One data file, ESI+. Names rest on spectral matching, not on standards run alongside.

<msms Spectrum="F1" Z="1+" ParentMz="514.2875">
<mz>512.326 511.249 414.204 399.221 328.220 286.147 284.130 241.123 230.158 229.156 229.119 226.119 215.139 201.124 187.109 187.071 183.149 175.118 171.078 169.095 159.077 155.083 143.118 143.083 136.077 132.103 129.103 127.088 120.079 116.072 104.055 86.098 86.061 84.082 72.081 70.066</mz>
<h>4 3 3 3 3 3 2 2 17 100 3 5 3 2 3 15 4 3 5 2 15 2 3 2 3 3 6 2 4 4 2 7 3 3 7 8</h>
<annotation>"" "" "" "" "" "" "" "" "" "C11H21N2O3+" "" "" "" "" "" "C5H9N5O3+•" "" "" "C7H11N2O3+" "" "C6H11N2O3+" "" "" "" "" "" "C6H13N2O+" "" "" "" "" "" "" "" "C4H10N+" "C4H8N+"</annotation>
</msms>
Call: Likely formula C23H39N5O8 ([M+H]+, ion C23H40N5O8+). RT 2.8 min.

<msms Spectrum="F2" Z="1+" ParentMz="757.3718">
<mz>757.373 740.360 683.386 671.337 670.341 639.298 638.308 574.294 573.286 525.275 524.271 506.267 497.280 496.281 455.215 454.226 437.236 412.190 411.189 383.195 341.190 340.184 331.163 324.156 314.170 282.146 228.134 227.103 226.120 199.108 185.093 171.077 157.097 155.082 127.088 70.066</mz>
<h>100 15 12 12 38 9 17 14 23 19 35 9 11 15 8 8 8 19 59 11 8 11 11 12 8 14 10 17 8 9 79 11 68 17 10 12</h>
<annotation>"precursor" "" "" "" "" "C23H43N8O13+" "C29H44N5O11+" "" "" "C16H41N6O13+" "" "C29H36N3O5+" "" "" "" "C26H32NO6+" "" "" "" "" "C9H25N8O6+" "C11H26N5O7+" "" "" "C9H24N5O7+" "C13H20N3O4+" "C8H16N6O2+•" "C8H13N5O3+•" "C10H16N3O3+" "C9H15N2O3+" "C8H13N2O3+" "C7H11N2O3+" "C7H13N2O2+" "C7H11N2O2+" "C6H11N2O+" "C4H8N+"</annotation>
</msms>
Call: Likely formula C32H52N8O13 ([M+H]+, ion C32H53N8O13+). RT 2.5 min.

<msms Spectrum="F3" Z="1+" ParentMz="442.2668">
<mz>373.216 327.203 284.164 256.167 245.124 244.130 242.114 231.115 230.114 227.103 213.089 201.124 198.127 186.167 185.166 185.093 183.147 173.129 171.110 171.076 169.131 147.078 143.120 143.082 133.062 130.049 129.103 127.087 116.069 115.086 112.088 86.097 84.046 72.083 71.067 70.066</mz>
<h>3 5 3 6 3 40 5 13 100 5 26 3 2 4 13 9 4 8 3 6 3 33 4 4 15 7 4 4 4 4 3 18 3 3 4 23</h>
<annotation>"" "" "" "C12H22N3O3+" "" "C10H18N3O4+" "C10H16N3O4+" "" "C9H16N3O4+" "C10H15N2O4+" "C9H13N2O4+" "" "" "" "C10H21N2O+" "C8H13N2O3+" "" "C8H17N2O2+" "" "" "" "" "C7H15N2O+" "C6H11N2O2+" "C4H9N2O3+" "" "" "" "" "" "" "C5H12N+" "" "" "" "C4H8N+"</annotation>
</msms>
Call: Likely formula C20H35N5O6 ([M+H]+, ion C20H36N5O6+). RT 1.0 min.
Possible structures for C20H35N5O6 [M+H]+ (probability): CCC(C)C(N)C(=O)NC(C(=O)N1CCCC1C(=O)NC(CC(N)=O)C(=O)O)C(C)C (in silico), p=0.08 | CC(C)CC(N)C(=O)NC(C(=O)N1CCCC1C(=O)NC(CC(N)=O)C(=O)O)C(C)C (in silico), p=0.04 | something else, p=0.88

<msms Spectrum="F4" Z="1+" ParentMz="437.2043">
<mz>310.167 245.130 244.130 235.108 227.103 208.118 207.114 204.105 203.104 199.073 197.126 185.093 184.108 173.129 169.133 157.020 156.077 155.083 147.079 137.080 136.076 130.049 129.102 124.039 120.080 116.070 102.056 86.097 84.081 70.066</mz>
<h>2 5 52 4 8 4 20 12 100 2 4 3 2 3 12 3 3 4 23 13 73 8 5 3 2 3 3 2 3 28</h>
<annotation>"" "C14H17N2O2+" "C10H18N3O4+" "" "" "" "C11H15N2O2+" "" "C8H15N2O4+" "" "" "" "" "" "" "" "" "" "" "" "C8H10NO+" "" "C6H13N2O+" "" "" "" "" "" "" "C4H8N+"</annotation>
</msms>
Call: Likely formula C20H28N4O7 ([M+H]+, ion C20H29N4O7+). Class: Polypeptides. RT 0.7 min.

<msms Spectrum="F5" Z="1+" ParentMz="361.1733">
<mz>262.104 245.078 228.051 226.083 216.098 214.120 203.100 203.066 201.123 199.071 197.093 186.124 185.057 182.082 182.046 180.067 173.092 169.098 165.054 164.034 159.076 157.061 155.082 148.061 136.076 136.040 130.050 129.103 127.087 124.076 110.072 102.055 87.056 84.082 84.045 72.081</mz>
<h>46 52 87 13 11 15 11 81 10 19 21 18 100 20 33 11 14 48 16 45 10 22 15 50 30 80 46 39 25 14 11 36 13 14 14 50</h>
<annotation>"C9H16N3O6+" "C9H13N2O6+" "C9H10NO6+" "C9H12N3O4+" "C8H14N3O4+" "C9H16N3O3+" "" "" "" "" "C9H13N2O3+" "" "C7H9N2O4+" "C9H12NO3+" "C8H8NO4+" "C9H10NO3+" "C7H13N2O3+" "C8H13N2O2+" "C7H7N3O2+•" "C6H4N4O2+•" "" "C6H9N2O3+" "C7H11N2O2+" "C5H10NO4+" "C8H10NO+" "C7H6NO2+" "C5H8NO3+" "C6H13N2O+" "C6H11N2O+" "C7H10NO+" "C5H8N3+" "C4H8NO2+" "C3H7N2O+" "C5H10N+" "C4H6NO+" "C4H10N+"</annotation>
</msms>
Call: Likely formula C14H24N4O7 ([M+H]+, ion C14H25N4O7+). RT 0.3 min.
Possible structures for C14H24N4O7 [M+H]+ (probability): Val-Asn-Glu, CC(C)C(N)C(=O)NC(CC(N)=O)C(=O)NC(CCC(=O)O)C(=O)O, p=0.47 | something else, p=0.53

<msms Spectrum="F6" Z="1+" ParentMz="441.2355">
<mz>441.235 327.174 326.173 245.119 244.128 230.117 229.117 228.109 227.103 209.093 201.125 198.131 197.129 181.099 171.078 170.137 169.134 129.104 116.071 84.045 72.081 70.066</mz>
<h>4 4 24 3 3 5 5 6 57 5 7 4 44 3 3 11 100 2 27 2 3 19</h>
<annotation>"precursor" "" "C15H24N3O5+" "" "" "" "" "" "C10H15N2O4+" "C10H13N2O3+" "C9H17N2O3+" "" "C10H17N2O2+" "" "" "" "C9H17N2O+" "" "C5H10NO2+" "" "" "C4H8N+"</annotation>
</msms>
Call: Likely formula C20H32N4O7 ([M+H]+, ion C20H33N4O7+). Class: Polypeptides. RT 1.2 min.
Possible structures for C20H32N4O7 [M+H]+ (probability): CC(C)C(NC(=O)C1CCCN1)C(=O)NC(CCC(=O)O)C(=O)N1CCCC1C(=O)O (in silico), p=0.22 | something else, p=0.78

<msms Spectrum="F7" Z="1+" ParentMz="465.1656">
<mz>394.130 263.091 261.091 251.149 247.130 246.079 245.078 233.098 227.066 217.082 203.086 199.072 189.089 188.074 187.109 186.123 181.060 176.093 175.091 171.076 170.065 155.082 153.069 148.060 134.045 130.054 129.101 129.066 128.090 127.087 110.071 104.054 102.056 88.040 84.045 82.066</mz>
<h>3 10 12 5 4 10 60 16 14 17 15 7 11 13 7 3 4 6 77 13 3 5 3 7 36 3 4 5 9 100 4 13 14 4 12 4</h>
<annotation>"" "" "C10H17N2O4S+" "" "C10H19N2O5+" "" "C9H13N2O6+" "" "" "C8H13N2O5+" "" "C8H11N2O4+" "C7H13N2O4+" "C8H14NO2S+" "C8H15N2O3+" "" "" "" "C7H15N2OS+" "C7H11N2O3+" "" "C7H11N2O2+" "" "" "C4H8NO4+" "" "" "C5H9N2O2+" "" "C6H11N2O+" "C5H8N3+" "C4H10NS+" "C4H8NO2+" "C3H6NO2+" "C4H6NO+" ""</annotation>
</msms>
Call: Likely formula C17H28N4O9S ([M+H]+, ion C17H29N4O9S+). Class: Polypeptides. RT 0.4 min.
Possible structures for C17H28N4O9S [M+H]+ (probability): CSCCC(NC(=O)C(C)N)C(=O)NC(CCC(=O)O)C(=O)NC(CC(=O)O)C(=O)O (in silico), p=0.22 | something else, p=0.78

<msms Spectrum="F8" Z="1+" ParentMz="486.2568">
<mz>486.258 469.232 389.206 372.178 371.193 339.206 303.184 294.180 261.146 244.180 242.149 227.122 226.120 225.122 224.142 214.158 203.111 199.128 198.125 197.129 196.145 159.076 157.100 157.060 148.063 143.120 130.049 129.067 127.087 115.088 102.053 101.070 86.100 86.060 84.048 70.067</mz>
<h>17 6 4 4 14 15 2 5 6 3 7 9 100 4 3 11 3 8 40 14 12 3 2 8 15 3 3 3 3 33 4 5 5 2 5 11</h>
<annotation>"precursor" "C21H33N4O8+" "C16H29N4O7+" "C16H26N3O7+" "C16H27N4O6+" "C18H29NO5+•" "" "" "C11H21N2O5+" "" "" "" "C10H16N3O3+" "" "" "" "" "" "C9H16N3O2+" "C10H17N2O2+" "C10H18N3O+" "" "" "" "C6H6N5+" "" "" "" "" "C5H11N2O+" "" "" "" "" "" ""</annotation>
</msms>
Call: Likely formula C21H35N5O8 ([M+H]+, ion C21H36N5O8+). RT 1.3 min.

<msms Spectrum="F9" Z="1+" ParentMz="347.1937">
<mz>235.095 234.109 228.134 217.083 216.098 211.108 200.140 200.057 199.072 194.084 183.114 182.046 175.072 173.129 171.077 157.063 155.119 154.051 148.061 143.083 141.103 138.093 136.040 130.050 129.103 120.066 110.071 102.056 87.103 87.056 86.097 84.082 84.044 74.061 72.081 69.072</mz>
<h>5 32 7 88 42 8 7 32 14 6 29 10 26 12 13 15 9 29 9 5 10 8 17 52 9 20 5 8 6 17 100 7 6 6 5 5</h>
<annotation>"C8H15N2O6+" "C8H16N3O5+" "" "C8H13N2O5+" "" "C10H15N2O3+" "C9H18N3O2+" "C8H10NO5+" "C8H11N2O4+" "" "C9H15N2O2+" "C8H8NO4+" "C6H11N2O4+" "C8H17N2O2+" "C7H11N2O3+" "C6H9N2O3+" "C8H15N2O+" "C7H8NO3+" "C5H10NO4+" "C6H11N2O2+" "C7H13N2O+" "C8H12NO+" "C7H6NO2+" "C5H8NO3+" "C6H13N2O+" "C4H10NO3+" "C5H8N3+" "C4H8NO2+" "" "C3H7N2O+" "C5H12N+" "C5H10N+" "C4H6NO+" "C3H8NO+" "C4H10N+" ""</annotation>
</msms>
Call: Likely formula C14H26N4O6 ([M+H]+, ion C14H27N4O6+). Class: Polypeptides. RT 0.5 min.
Possible structures for C14H26N4O6 [M+H]+ (probability): Ile-Asn-Thr, CCC(C)C(N)C(=O)NC(CC(N)=O)C(=O)NC(C(=O)O)C(C)O, p=0.11 | Leu-Asn-Thr, CC(C)CC(N)C(=O)NC(CC(N)=O)C(=O)NC(C(=O)O)C(C)O, p=0.09 | something else, p=0.80

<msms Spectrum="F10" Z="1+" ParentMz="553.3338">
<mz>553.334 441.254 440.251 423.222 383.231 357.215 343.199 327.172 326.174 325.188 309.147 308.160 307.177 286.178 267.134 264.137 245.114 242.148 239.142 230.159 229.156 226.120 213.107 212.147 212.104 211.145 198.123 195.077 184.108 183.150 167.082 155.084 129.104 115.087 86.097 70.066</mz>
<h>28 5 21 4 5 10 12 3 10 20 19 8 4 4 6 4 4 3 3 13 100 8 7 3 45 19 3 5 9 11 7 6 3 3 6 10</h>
<annotation>"precursor" "" "C20H34N5O6+" "" "C18H31N4O5+" "C16H29N4O5+" "C15H27N4O5+" "" "C15H24N3O5+" "C15H25N4O4+" "C15H21N2O5+" "" "" "" "" "C13H18N3O3+" "" "" "" "" "C11H21N2O3+" "C10H16N3O3+" "" "" "C9H14N3O3+" "C11H19N2O2+" "" "C9H11N2O3+" "" "C10H19N2O+" "C8H11N2O2+" "" "" "" "C5H12N+" "C4H8N+"</annotation>
</msms>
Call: Likely formula C26H44N6O7 ([M+H]+, ion C26H45N6O7+). RT 2.8 min.

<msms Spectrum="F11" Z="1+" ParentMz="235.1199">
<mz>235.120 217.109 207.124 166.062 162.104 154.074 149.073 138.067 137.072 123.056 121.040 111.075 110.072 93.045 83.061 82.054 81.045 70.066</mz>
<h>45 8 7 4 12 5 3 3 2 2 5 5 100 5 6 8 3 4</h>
<annotation>"precursor" "C11H13N4O+" "C10H15N4O+" "C7H8N3O2+" "C9H12N3+" "" "" "C6H8N3O+" "C7H9N2O+" "C6H7N2O+" "C6H5N2O+" "" "C5H8N3+" "C5H5N2+" "C4H7N2+" "" "C4H5N2+" "C4H8N+"</annotation>
</msms>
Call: Putatively Cyclo(his-pro) (C11H14N4O2, [M+H]+): O=C1NC(Cc2cnc[nH]2)C(=O)N2CCCC12. RT 0.3 min.

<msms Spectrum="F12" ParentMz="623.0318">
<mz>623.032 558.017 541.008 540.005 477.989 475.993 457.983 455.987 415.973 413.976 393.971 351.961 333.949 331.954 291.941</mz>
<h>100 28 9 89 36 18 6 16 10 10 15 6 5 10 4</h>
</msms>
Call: Unassigned. RT 0.7 min.

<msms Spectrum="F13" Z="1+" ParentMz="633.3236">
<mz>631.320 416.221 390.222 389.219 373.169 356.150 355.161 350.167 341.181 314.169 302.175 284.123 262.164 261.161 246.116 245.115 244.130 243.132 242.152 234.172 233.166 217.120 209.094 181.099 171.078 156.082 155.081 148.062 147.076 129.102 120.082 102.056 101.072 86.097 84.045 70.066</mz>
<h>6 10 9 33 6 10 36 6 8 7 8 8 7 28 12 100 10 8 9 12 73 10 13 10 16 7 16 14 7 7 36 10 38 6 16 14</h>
<annotation>"" "C22H30N3O5+" "" "" "C10H25N6O9+" "C20H22NO5+" "" "" "" "C9H24N5O7+" "" "" "" "C15H21N2O2+" "" "C10H17N2O5+" "C10H18N3O4+" "C6H19N4O6+" "C11H20N3O3+" "" "C14H21N2O+" "" "C10H13N2O3+" "" "C7H11N2O3+" "" "C5H9N5O+•" "" "" "C6H13N2O+" "C8H10N+" "C4H8NO2+" "C4H9N2O+" "C5H12N+" "C4H6NO+" "C4H8N+"</annotation>
</msms>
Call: Likely formula C30H44N6O9 ([M+H]+, ion C30H45N6O9+). RT 2.7 min.
Possible structures for C30H44N6O9 [M+H]+ (probability): CC(C)CC(NC(=O)C(N)Cc1ccccc1)C(=O)NC(CCC(N)=O)C(=O)N1CCCC1C(=O)NC(CCC(=O)O)C(=O)O (in silico), p=0.10 | CCC(C)C(NC(=O)C(N)Cc1ccccc1)C(=O)NC(CCC(N)=O)C(=O)N1CCCC1C(=O)NC(CCC(=O)O)C(=O)O (in silico), p=0.03 | something else, p=0.87

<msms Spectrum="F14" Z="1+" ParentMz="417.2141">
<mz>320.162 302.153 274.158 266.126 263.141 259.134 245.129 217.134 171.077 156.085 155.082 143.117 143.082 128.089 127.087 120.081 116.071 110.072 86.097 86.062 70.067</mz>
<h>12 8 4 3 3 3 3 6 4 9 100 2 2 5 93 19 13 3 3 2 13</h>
<annotation>"C16H22N3O4+" "" "" "" "" "" "" "C13H17N2O+" "C7H11N2O3+" "" "C7H11N2O2+" "" "" "" "C6H11N2O+" "C8H10N+" "C5H10NO2+" "" "" "" ""</annotation>
</msms>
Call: Likely formula C21H28N4O5 ([M+H]+, ion C21H29N4O5+). Class: Polypeptides. RT 2.8 min.
Possible structures for C21H28N4O5 [M+H]+ (probability): NCC(=O)N1CCCC1C(=O)NC(Cc1ccccc1)C(=O)N1CCCC1C(=O)O (in silico), p=0.21 | something else, p=0.79

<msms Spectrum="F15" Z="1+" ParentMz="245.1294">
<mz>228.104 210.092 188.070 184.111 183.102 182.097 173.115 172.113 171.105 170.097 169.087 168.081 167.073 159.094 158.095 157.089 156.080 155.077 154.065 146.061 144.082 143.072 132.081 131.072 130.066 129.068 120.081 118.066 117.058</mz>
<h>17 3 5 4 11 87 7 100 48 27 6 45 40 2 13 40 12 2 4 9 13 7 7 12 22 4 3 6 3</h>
<annotation>"C14H14NO2+" "" "" "" "" "C13H12N+" "" "C12H14N+" "C12H13N+•" "C12H12N+" "" "C12H10N+" "C12H9N+•" "" "" "C11H11N+•" "" "" "" "C9H8NO+" "C10H10N+" "" "C9H10N+" "" "C9H8N+" "" "" "C8H8N+" ""</annotation>
</msms>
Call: Ion formula C14H17N2O2+; adduct and structure open. RT 2.5 min.

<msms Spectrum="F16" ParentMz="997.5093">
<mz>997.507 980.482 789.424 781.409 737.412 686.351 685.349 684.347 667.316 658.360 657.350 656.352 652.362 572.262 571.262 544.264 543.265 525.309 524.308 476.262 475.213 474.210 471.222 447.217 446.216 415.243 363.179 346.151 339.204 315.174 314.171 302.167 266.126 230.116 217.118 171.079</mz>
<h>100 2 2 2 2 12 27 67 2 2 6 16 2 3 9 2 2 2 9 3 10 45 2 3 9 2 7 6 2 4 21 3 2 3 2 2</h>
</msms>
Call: Not annotated. RT 2.7 min.

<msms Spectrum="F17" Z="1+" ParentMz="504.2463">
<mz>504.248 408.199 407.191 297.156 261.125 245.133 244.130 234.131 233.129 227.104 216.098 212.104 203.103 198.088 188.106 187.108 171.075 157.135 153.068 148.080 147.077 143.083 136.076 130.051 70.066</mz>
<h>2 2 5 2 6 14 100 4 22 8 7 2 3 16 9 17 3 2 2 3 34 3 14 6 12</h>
<annotation>"precursor" "" "" "" "C14H17N2O3+" "" "C10H18N3O4+" "" "C13H17N2O2+" "C10H15N2O4+" "C8H14N3O4+" "" "" "C8H12N3O3+" "" "C8H15N2O3+" "" "" "" "" "C5H11N2O3+" "" "C8H10NO+" "C5H8NO3+" "C4H8N+"</annotation>
</msms>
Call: Likely formula C24H33N5O7 ([M+H]+, ion C24H34N5O7+). RT 0.8 min.
Possible structures for C24H33N5O7 [M+H]+ (probability): NC(=O)CCC(NC(=O)C1CCCN1C(=O)C(Cc1ccc(O)cc1)NC(=O)C1CCCN1)C(=O)O (in silico), p=0.21 | something else, p=0.79

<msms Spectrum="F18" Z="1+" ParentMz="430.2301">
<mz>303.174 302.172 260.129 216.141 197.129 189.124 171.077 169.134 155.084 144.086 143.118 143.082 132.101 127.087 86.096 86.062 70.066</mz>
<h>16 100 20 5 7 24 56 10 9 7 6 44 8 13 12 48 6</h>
<annotation>"" "C13H24N3O5+" "C15H18NO3+" "" "C10H17N2O2+" "C8H17N2O3+" "C7H11N2O3+" "C9H17N2O+" "" "" "C7H15N2O+" "C6H11N2O2+" "" "C6H11N2O+" "C5H12N+" "" "C4H8N+"</annotation>
</msms>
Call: Likely formula C18H31N5O7 ([M+H]+, ion C18H32N5O7+). RT 1.7 min.

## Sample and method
Organism or sample type: Bifidobacterium longum subsp. infantis
Instrument: impact HD
Sample metadata: material: bacterial culture; setting: anaerobic; time: 48 h; medium: diluted BHI; treatment: no compound mix (control); strain: ATCC 15697; extract: methanol-water (1:1)
Title: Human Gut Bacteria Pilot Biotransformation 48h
